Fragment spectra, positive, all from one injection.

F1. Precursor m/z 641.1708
tall (>30%): m/z 317.0655 [C16H13O7+] / 318.0688
medium (10-30%): m/z 480.1183
short (<10%): m/z 85.0288 [C4H5O2+] / 335.0499 / 335.0895
The ion is C28H33O17+. It comes off at 2.3 min.

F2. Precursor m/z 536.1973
tall (>30%): m/z 177.0546 [C10H9O3+] / 195.0652 [C10H11O4+]
medium (10-30%): m/z 299.0615 [C9H15O11+]
short (<10%): m/z 85.0288 [C4H5O2+] / 145.0499 [C6H9O4+] / 149.0450 [C5H9O5+] / 167.0550 [C5H11O6+] / 335.0186 / 415.0356
Ion C22H34NO14+, likely [M+NH4]+ of C22H30O14; structure open. It comes off at 3.1 min.
Ranked candidates for C22H30O14 [M+NH4]+: COc1cc(C=CC(=O)O)ccc1OC1OC(COC2OC(CO)C(O)C(O)C2O)C(O)C(O)C1O (in silico): 7%; COc1cc(C=CC(=O)O)ccc1OC1OC(CO)C(OC2OC(CO)C(O)C(O)C2O)C(O)C1O: 4%; COc1cc(C=CC(=O)O)ccc1OC1OC(CO)C(O)C(O)C1OC1OC(CO)C(O)C(O)C1O (in silico): 3%; none of these: 86%

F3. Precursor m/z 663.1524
tall (>30%): m/z 501.1005 [C22H22NaO12+] / 663.1526 [C28H32NaO17+ precursor]
medium (10-30%): m/z 339.0467 [C16H12NaO7+]
short (<10%): m/z 185.0424 [C6H10NaO5+]
[M+Na]+ of C28H32O17: Isorhamnetin-3,7-di-O-glucoside, COc1cc(-c2oc3cc(OC4OC(CO)C(O)C(O)C4O)cc(O)c3c(=O)c2OC2OC(CO)C(O)C(O)C2O)ccc1O, or an isomer much like it. It comes off at 3.4 min.
Ranked candidates for C28H32O17 [M+Na]+: Isorhamnetin-3,7-di-O-glucoside, COc1cc(-c2oc3cc(OC4OC(CO)C(O)C(O)C4O)cc(O)c3c(=O)c2OC2OC(CO)C(O)C(O)C2O)ccc1O: 10%; COc1ccc(-c2cc(=O)c3c(O)c(OC4OC(CO)C(O)C(O)C4O)c(O)c(OC4OC(CO)C(O)C(O)C4O)c3o2)cc1: 5%; COc1cc(-c2oc3cc(O)cc(O)c3c(=O)c2OC2OC(CO)C(O)C(O)C2O)ccc1OC1OC(CO)C(O)C(O)C1O: 4%; none of these: 81%

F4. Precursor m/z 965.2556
tall (>30%): m/z 177.0545 [C10H9O3+] / 303.0497 [C15H11O7+]
medium (10-30%): m/z 321.0969 [C16H17O7+] / 339.1079 [C16H19O8+]
short (<10%): m/z 465.1024 [C21H21O12+]
The ion is C43H49O25+. It comes off at 3.6 min.

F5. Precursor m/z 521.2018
tall (>30%): m/z 131.0492 [C9H7O+] / 163.0753 [C10H11O2+]
medium (10-30%): m/z 161.0593 [C10H9O2+]
short (<10%): m/z 161.0477 / 299.0631 / 301.0573 [C12H13O9+] / 334.9791 / 335.0187 / 422.1525
The ion is C26H33O11+. It comes off at 3.8 min.

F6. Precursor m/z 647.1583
tall (>30%): m/z 501.1006 [C22H22NaO12+] / 647.1573 [C28H32NaO16+ precursor]
medium (10-30%): m/z 335.0559 [C19H11O6+] / 339.0476 [C16H12NaO7+]
short (<10%): m/z 72.0687 / 78.9780 / 111.8875 / 176.8207 / 335.0197
The ion is C28H32NaO16+. It comes off at 4.2 min.
Ranked candidates for C28H32O16 [M+Na]+: COc1ccc(-c2oc3cc(OC4OC(CO)C(O)C(O)C4OC4OC(C)C(O)C(O)C4O)cc(O)c3c(=O)c2O)cc1O: 20%; COc1cc(-c2oc3cc(O)cc(O)c3c(=O)c2OCC2OC(OC3OC(C)C(O)C(O)C3O)C(O)C(O)C2O)ccc1O: 4%; none of these: 76%

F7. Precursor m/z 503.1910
tall (>30%): m/z 137.0598 [C8H9O2+] / 175.0753 [C11H11O2+] / 311.1276 [C19H19O4+]
medium (10-30%): m/z 161.0595 [C10H9O2+] / 187.0753 [C12H11O2+] / 199.0750 [C13H11O2+] / 251.1082 [C17H15O2+] / 279.1017 [C18H15O3+] / 291.1013 [C19H15O3+] / 323.1276 [C20H19O4+] / 335.0755 [C16H15O8+]
short (<10%): m/z 85.0291 [C4H5O2+] / 263.1064 [C18H15O2+] / 335.0392 [C15H11O9+]
The ion is C26H31O10+. It comes off at 4.4 min.

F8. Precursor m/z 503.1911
tall (>30%): m/z 137.0597 [C8H9O2+] / 175.0753 [C11H11O2+] / 311.1275 [C19H19O4+]
medium (10-30%): m/z 161.0596 [C10H9O2+] / 187.0752 [C12H11O2+] / 251.1066 [C17H15O2+] / 279.1017 [C18H15O3+] / 291.1015 [C19H15O3+] / 323.1277 [C20H19O4+]
short (<10%): m/z 85.0291 [C4H5O2+] / 199.0752 [C13H11O2+] / 247.0740 / 335.0432
The ion is C26H31O10+. It comes off at 4.4 min.

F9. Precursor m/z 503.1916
tall (>30%): m/z 137.0597 [C8H9O2+] / 175.0754 [C11H11O2+] / 311.1274 [C19H19O4+]
medium (10-30%): m/z 161.0598 [C10H9O2+] / 187.0753 [C12H11O2+] / 251.1063 [C17H15O2+] / 279.1016 [C18H15O3+] / 291.1011 [C19H15O3+] / 323.1281 [C20H19O4+]
short (<10%): m/z 85.0290 [C4H5O2+] / 199.0758 [C13H11O2+] / 263.1058 [C18H15O2+] / 292.1091
The ion is C26H31O10+. It comes off at 4.4 min.

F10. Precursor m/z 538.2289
tall (>30%): m/z 137.0597 [C8H9O2+] / 175.0753 [C11H11O2+] / 311.1273 [C19H19O4+]
medium (10-30%): m/z 161.0598 [C10H9O2+] / 279.1016 [C18H15O3+] / 323.1278 / 341.1385 [C20H21O5+]
short (<10%): m/z 187.0751 [C12H11O2+] / 193.0867 [C11H13O3+] / 205.0854 [C12H13O3+] / 251.1068 [C17H15O2+] / 291.1003 / 329.1372 [C19H21O5+]
[M+NH4]+ of C26H32O11. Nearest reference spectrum Dehydrodiconiferyl alcohol 4-O-beta-D-glucopyranoside, COc1cc(C2Oc3c(OC)cc(C=CCO)cc3C2CO)ccc1OC1OC(CO)C(O)C(O)C1O; the fit is partial, so an isomer is as likely. It comes off at 4.4 min.

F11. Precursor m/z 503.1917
tall (>30%): m/z 137.0598 [C8H9O2+] / 175.0754 [C11H11O2+] / 311.1276 [C19H19O4+]
medium (10-30%): m/z 161.0595 [C10H9O2+] / 251.1070 [C17H15O2+] / 279.1021 [C18H15O3+] / 291.1023 [C19H15O3+] / 299.0618 / 323.1278 [C20H19O4+] / 335.0259 / 335.0689
short (<10%): m/z 187.0754 [C12H11O2+] / 199.0762 [C13H11O2+] / 247.0743 [C17H11O2+]
The ion is C26H31O10+. It comes off at 4.4 min.

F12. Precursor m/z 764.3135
tall (>30%): m/z 153.0546 [C8H9O3+] / 325.1068 [C19H17O5+] / 339.1230 [C20H19O5+] / 357.1332 [C20H21O6+]
medium (10-30%): m/z 307.0961 [C19H15O4+] / 335.0759 [C16H15O8+] / 369.1328 [C21H21O6+]
short (<10%): m/z 167.0700 [C9H11O3+] / 247.0958 [C14H15O4+] / 341.1369 [C20H21O5+] / 351.1256 / 527.2136 [C25H35O12+] / 549.7625 / 746.1543
Ion C37H50NO16+, likely [M+NH4]+ of C37H46O16; structure open. Likely class: 2-arylbenzofuran flavonoids. It comes off at 4.7 min.
Ranked candidates for C37H46O16 [M+NH4]+: COc1cc(C(O)C(CO)Oc2c(OC)cc(C3Oc4c(OC)cc(C=CCO)cc4C3COC3OC(CO)C(O)C(O)C3O)cc2OC)ccc1O: 12%; COc1cc(C(O)C(CO)Oc2c(OC)cc(C3Oc4c(OC)cc(C=CCO)cc4C3CO)cc2OC)ccc1OC1OC(CO)C(O)C(O)C1O (in silico): 3%; none of these: 85%

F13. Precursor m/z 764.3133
tall (>30%): m/z 153.0546 [C8H9O3+] / 325.1070 [C19H17O5+] / 339.1224 [C20H19O5+] / 357.1332 [C20H21O6+]
medium (10-30%): m/z 247.0971 [C14H15O4+] / 307.0969 [C19H15O4+] / 351.1237 [C21H19O5+] / 369.1335 [C21H21O6+]
short (<10%): m/z 167.0702 [C9H11O3+] / 229.0845 / 341.1373 [C20H21O5+] / 370.1418 / 387.1442 [C21H23O7+] / 522.4305
Ion C37H50NO16+, likely [M+NH4]+ of C37H46O16; structure open. Likely class: 2-arylbenzofuran flavonoids. It comes off at 4.7 min.
Ranked candidates for C37H46O16 [M+NH4]+: COc1cc(C(O)C(CO)Oc2c(OC)cc(C3Oc4c(OC)cc(C=CCO)cc4C3COC3OC(CO)C(O)C(O)C3O)cc2OC)ccc1O: 13%; COc1cc(C(O)C(CO)Oc2c(OC)cc(C3Oc4c(OC)cc(C=CCO)cc4C3CO)cc2OC)ccc1OC1OC(CO)C(O)C(O)C1O (in silico): 3%; none of these: 84%

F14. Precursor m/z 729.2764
tall (>30%): m/z 153.0541 [C8H9O3+] / 307.0953 [C19H15O4+] / 339.1226 [C20H19O5+]
medium (10-30%): m/z 167.0694 / 335.0607 [C12H15O11+] / 335.1002 / 341.1378 [C20H21O5+] / 351.1217 [C21H19O5+]
short (<10%): m/z 175.0757 [C11H11O2+] / 187.0759 [C12H11O2+] / 216.0768 / 309.1125 [C19H17O4+] / 319.0952 [C20H15O4+] / 323.1269 [C20H19O4+]
The ion is C37H45O15+. It comes off at 4.7 min.

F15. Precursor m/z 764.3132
tall (>30%): m/z 153.0546 [C8H9O3+] / 325.1071 [C19H17O5+] / 339.1223 [C20H19O5+] / 357.1327 [C20H21O6+]
medium (10-30%): m/z 247.0970 [C14H15O4+] / 307.0953 [C19H15O4+] / 335.0535 / 335.0915 [C20H15O5+] / 369.1346 [C21H21O6+]
short (<10%): m/z 187.0733 / 205.0844 / 351.1209 / 387.1456 [C21H23O7+] / 746.2667
Ion C37H50NO16+, likely [M+NH4]+ of C37H46O16; structure open. Likely class: 2-arylbenzofuran flavonoids. It comes off at 4.7 min.
Ranked candidates for C37H46O16 [M+NH4]+: COc1cc(C(O)C(CO)Oc2c(OC)cc(C3Oc4c(OC)cc(C=CCO)cc4C3COC3OC(CO)C(O)C(O)C3O)cc2OC)ccc1O: 12%; COc1cc(C(O)C(CO)Oc2c(OC)cc(C3Oc4c(OC)cc(C=CCO)cc4C3CO)cc2OC)ccc1OC1OC(CO)C(O)C(O)C1O (in silico): 3%; none of these: 85%

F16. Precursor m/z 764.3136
tall (>30%): m/z 153.0545 [C8H9O3+] / 325.1072 [C19H17O5+] / 339.1203 / 357.1329 [C20H21O6+]
medium (10-30%): m/z 247.0968 [C14H15O4+] / 307.0976 [C19H15O4+]
short (<10%): m/z 209.7676 / 216.0770 / 268.2577 / 369.1331 [C21H21O6+] / 549.5120 / 755.7355
Ion C37H50NO16+, likely [M+NH4]+ of C37H46O16; structure open. Likely class: 2-arylbenzofuran flavonoids. It comes off at 4.7 min.
Ranked candidates for C37H46O16 [M+NH4]+: COc1cc(C(O)C(CO)Oc2c(OC)cc(C3Oc4c(OC)cc(C=CCO)cc4C3COC3OC(CO)C(O)C(O)C3O)cc2OC)ccc1O: 12%; COc1cc(C(O)C(CO)Oc2c(OC)cc(C3Oc4c(OC)cc(C=CCO)cc4C3CO)cc2OC)ccc1OC1OC(CO)C(O)C(O)C1O (in silico): 3%; none of these: 85%

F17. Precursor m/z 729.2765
tall (>30%): m/z 153.0545 [C8H9O3+] / 307.0966 [C19H15O4+] / 339.1226 [C20H19O5+]
medium (10-30%): m/z 167.0704 [C9H11O3+] / 187.0753 [C12H11O2+] / 335.1101 / 351.1224 [C21H19O5+]
short (<10%): m/z 175.0759 [C11H11O2+] / 229.0849 / 319.0956 [C20H15O4+] / 321.1134 [C20H17O4+] / 323.1267 [C20H19O4+] / 335.0678 / 341.1378 [C20H21O5+]
The ion is C37H45O15+. It comes off at 4.7 min.

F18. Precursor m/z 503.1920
tall (>30%): m/z 137.0597 [C8H9O2+] / 175.0753 [C11H11O2+] / 311.1274 [C19H19O4+] / 323.1275 [C20H19O4+]
medium (10-30%): m/z 85.0289 [C4H5O2+] / 161.0594 [C10H9O2+] / 163.0754 [C10H11O2+] / 199.0757 [C13H11O2+] / 279.1007 [C18H15O3+] / 291.1021 [C19H15O3+]
short (<10%): m/z 127.0388 [C6H7O3+] / 187.0756 [C12H11O2+] / 251.1064 [C17H15O2+] / 292.1089
The ion is C26H31O10+. It comes off at 4.7 min.

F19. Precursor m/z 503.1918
tall (>30%): m/z 137.0597 [C8H9O2+] / 175.0753 [C11H11O2+] / 311.1276 [C19H19O4+] / 323.1275 [C20H19O4+]
medium (10-30%): m/z 85.0289 [C4H5O2+] / 161.0596 [C10H9O2+] / 163.0751 [C10H11O2+] / 199.0751 [C13H11O2+] / 279.1012 [C18H15O3+] / 291.1016 [C19H15O3+]
short (<10%): m/z 97.0287 [C5H5O2+] / 187.0750 [C12H11O2+] / 251.1068 [C17H15O2+] / 292.1094
The ion is C26H31O10+. It comes off at 4.8 min.

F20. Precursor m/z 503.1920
tall (>30%): m/z 137.0598 [C8H9O2+] / 175.0753 [C11H11O2+] / 311.1276 [C19H19O4+] / 323.1269 [C20H19O4+]
medium (10-30%): m/z 85.0291 [C4H5O2+] / 161.0601 [C10H9O2+] / 163.0753 [C10H11O2+] / 187.0753 [C12H11O2+] / 199.0751 [C13H11O2+] / 279.1018 [C18H15O3+] / 291.1020 [C19H15O3+]
short (<10%): m/z 251.1066 [C17H15O2+] / 263.1062 [C18H15O2+] / 292.1104
The ion is C26H31O10+. It comes off at 4.8 min.

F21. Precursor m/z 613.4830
tall (>30%): m/z 613.4818 [C39H65O5+ precursor]
medium (10-30%): m/z 79.0549 [C6H7+] / 81.0705 [C6H9+] / 95.0857 [C7H11+] / 109.1014 [C8H13+] / 121.1019 [C9H13+] / 123.1173 [C9H15+] / 259.2056 [C18H27O+] / 335.2579 [C21H35O3+] / 337.2734 [C21H37O3+] / 521.4391
short (<10%): m/z 161.1319 [C12H17+] / 261.2203 [C18H29O+] / 333.2422 [C21H33O3+]
Ion C39H65O5+, likely [M+H]+ of C39H64O5; structure open. It comes off at 6.2 min.

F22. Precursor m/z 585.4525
tall (>30%): m/z 585.4518 [C37H61O5+ precursor]
medium (10-30%): m/z 81.0705 [C6H9+] / 95.0859 [C7H11+] / 109.1016 [C8H13+] / 121.1015 [C9H13+] / 133.1013 [C10H13+] / 145.1013 [C11H13+] / 567.4406 [C37H59O4+ (loss of H2O)]
short (<10%): m/z 67.0551 [C5H7+] / 123.1169 [C9H15+] / 135.1168 [C10H15+] / 173.1333 [C13H17+] / 261.2200 / 493.4048 [C34H53O2+ (loss of C3H8O3)]
The ion is C37H61O5+. It comes off at 6.2 min.

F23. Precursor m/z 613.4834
tall (>30%): m/z 613.4822 [C39H65O5+ precursor]
medium (10-30%): m/z 95.0859 [C7H11+] / 109.1018 [C8H13+] / 135.1169 [C10H15+] / 147.1163 [C11H15+] / 261.2224 [C18H29O+] / 335.2574 [C21H35O3+] / 337.2732 [C21H37O3+]
short (<10%): m/z 81.0706 [C6H9+] / 119.0860 [C9H11+] / 123.1175 [C9H15+] / 175.1483 [C13H19+] / 259.2069 [C18H27O+] / 333.2416 [C21H33O3+]
Ion C39H65O5+, likely [M+H]+ of C39H64O5; structure open. It comes off at 6.2 min.

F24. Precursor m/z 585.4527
tall (>30%): m/z 585.4515 [C37H61O5+ precursor]
medium (10-30%): m/z 67.0549 [C5H7+] / 81.0705 [C6H9+] / 95.0859 [C7H11+] / 109.1015 [C8H13+] / 121.1013 [C9H13+] / 133.1009 [C10H13+] / 135.1170 [C10H15+] / 335.2592 [C21H35O3+] / 567.4383
short (<10%): m/z 123.1170 [C9H15+] / 159.1168 [C12H15+] / 173.1325 [C13H17+] / 309.2427 [C19H33O3+]
The ion is C37H61O5+. Likely class: Glycerolipids. It comes off at 6.2 min.

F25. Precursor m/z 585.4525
tall (>30%): m/z 585.4507 [C37H61O5+ precursor]
medium (10-30%): m/z 95.0856 [C7H11+] / 109.1014 [C8H13+] / 121.1013 [C9H13+] / 123.1170 [C9H15+] / 133.1012 [C10H13+] / 135.1171 [C10H15+] / 147.1172 [C11H15+] / 175.1489 [C13H19+] / 307.2270 [C19H31O3+] / 567.4417 [C37H59O4+ (loss of H2O)]
short (<10%): m/z 215.1801 [C16H23+] / 259.2055 [C18H27O+] / 337.2722
The ion is C37H61O5+. Likely class: Glycerolipids. It comes off at 6.2 min.

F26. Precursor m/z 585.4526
tall (>30%): m/z 585.4519 [C37H61O5+ precursor]
medium (10-30%): m/z 81.0705 [C6H9+] / 95.0858 [C7H11+] / 109.1016 [C8H13+] / 121.1016 [C9H13+] / 133.1013 [C10H13+] / 135.1169 [C10H15+] / 307.2285 [C19H31O3+] / 335.2583 [C21H35O3+] / 567.4412 [C37H59O4+ (loss of H2O)]
short (<10%): m/z 131.0855 [C10H11+] / 159.1162 [C12H15+] / 175.1479 [C13H19+] / 261.2211 [C18H29O+]
The ion is C37H61O5+. It comes off at 6.3 min.

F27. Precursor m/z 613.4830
tall (>30%): m/z 613.4822 [C39H65O5+ precursor]
medium (10-30%): m/z 67.0550 [C5H7+] / 81.0705 [C6H9+] / 95.0860 [C7H11+] / 109.1015 [C8H13+] / 123.1166 [C9H15+] / 135.1163 [C10H15+] / 259.2056 [C18H27O+] / 261.2212 [C18H29O+] / 335.2585 [C21H35O3+] / 337.2748 [C21H37O3+] / 595.4680
short (<10%): m/z 147.1171 [C11H15+] / 333.2446
Ion C39H65O5+, likely [M+H]+ of C39H64O5; structure open. Likely class: Glycerolipids. It comes off at 6.3 min.

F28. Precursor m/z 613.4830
tall (>30%): m/z 613.4828 [C39H65O5+ precursor]
medium (10-30%): m/z 81.0704 [C6H9+] / 95.0860 [C7H11+] / 109.1013 [C8H13+] / 259.2050 [C18H27O+] / 261.2218 [C18H29O+] / 335.2574 [C21H35O3+] / 337.2741 [C21H37O3+] / 595.4686
short (<10%): m/z 121.1011 [C9H13+] / 123.1171 [C9H15+] / 135.1170 [C10H15+] / 149.1329 [C11H17+] / 521.4362 [C36H57O2+ (loss of C3H8O3)]
Ion C39H65O5+, likely [M+H]+ of C39H64O5; structure open. Likely class: Glycerolipids. It comes off at 6.3 min.

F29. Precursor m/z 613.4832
tall (>30%): m/z 613.4824 [C39H65O5+ precursor]
medium (10-30%): m/z 81.0704 [C6H9+] / 95.0859 [C7H11+] / 109.1017 [C8H13+] / 121.1017 [C9H13+] / 149.1327 [C11H17+] / 259.2059 [C18H27O+] / 261.2205 [C18H29O+] / 333.2424 [C21H33O3+] / 335.2572 [C21H35O3+] / 337.2721 / 521.4355 [C36H57O2+ (loss of C3H8O3)] / 595.4706 [C39H63O4+ (loss of H2O)]
short (<10%): m/z 67.0551 [C5H7+]
The ion is C39H65O5+. Likely class: Glycerolipids. It comes off at 6.3 min.

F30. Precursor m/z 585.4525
tall (>30%): m/z 585.4503 [C37H61O5+ precursor]
medium (10-30%): m/z 81.0704 [C6H9+] / 95.0859 [C7H11+] / 109.1013 [C8H13+] / 121.1013 [C9H13+] / 123.1172 [C9H15+] / 133.1015 [C10H13+] / 147.1170 [C11H15+] / 493.4038 [C34H53O2+ (loss of C3H8O3)]
short (<10%): m/z 135.1165 [C10H15+] / 145.1013 [C11H13+] / 173.1319 [C13H17+] / 259.2061 [C18H27O+] / 307.2262 [C19H31O3+]
The ion is C37H61O5+. It comes off at 6.3 min.

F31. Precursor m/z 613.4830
tall (>30%): m/z 335.2580 [C21H35O3+] / 613.4827 [C39H65O5+ precursor]
medium (10-30%): m/z 81.0704 [C6H9+] / 95.0860 [C7H11+] / 109.1013 [C8H13+] / 135.1166 [C10H15+] / 147.1171 [C11H15+] / 159.1168 [C12H15+] / 259.2055 [C18H27O+] / 261.2204 [C18H29O+] / 333.2438 [C21H33O3+] / 337.2733 [C21H37O3+] / 521.4402 / 595.4736 [C39H63O4+ (loss of H2O)]
The ion is C39H65O5+. Likely class: Glycerolipids. It comes off at 6.3 min.

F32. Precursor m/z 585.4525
tall (>30%): m/z 585.4495 [C37H61O5+ precursor]
medium (10-30%): m/z 67.0549 [C5H7+] / 81.0705 [C6H9+] / 95.0860 [C7H11+] / 109.1014 [C8H13+] / 121.1015 [C9H13+] / 135.1167 [C10H15+] / 335.2560 / 567.4406 [C37H59O4+ (loss of H2O)]
short (<10%): m/z 133.1012 [C10H13+] / 147.1167 [C11H15+] / 159.1164 [C12H15+] / 161.1327 [C12H17+] / 493.4055 [C34H53O2+ (loss of C3H8O3)]
The ion is C37H61O5+. Likely class: Glycerolipids. It comes off at 6.3 min.

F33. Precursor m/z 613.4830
tall (>30%): m/z 613.4822 [C39H65O5+ precursor]
medium (10-30%): m/z 81.0704 [C6H9+] / 95.0857 [C7H11+] / 109.1013 [C8H13+] / 121.1014 [C9H13+] / 123.1166 [C9H15+] / 147.1168 [C11H15+] / 149.1325 [C11H17+] / 261.2207 [C18H29O+] / 335.2583 [C21H35O3+] / 337.2737 [C21H37O3+] / 595.4731 [C39H63O4+ (loss of H2O)]
short (<10%): m/z 107.0856 [C8H11+] / 173.1326 [C13H17+]
The ion is C39H65O5+. Likely class: Glycerolipids. It comes off at 6.3 min.

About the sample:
Organism or sample type: Brassica juncea
Instrument: Orbitrap Fusion
Setting: botanical garden, adult live plants
Material: stem
Title: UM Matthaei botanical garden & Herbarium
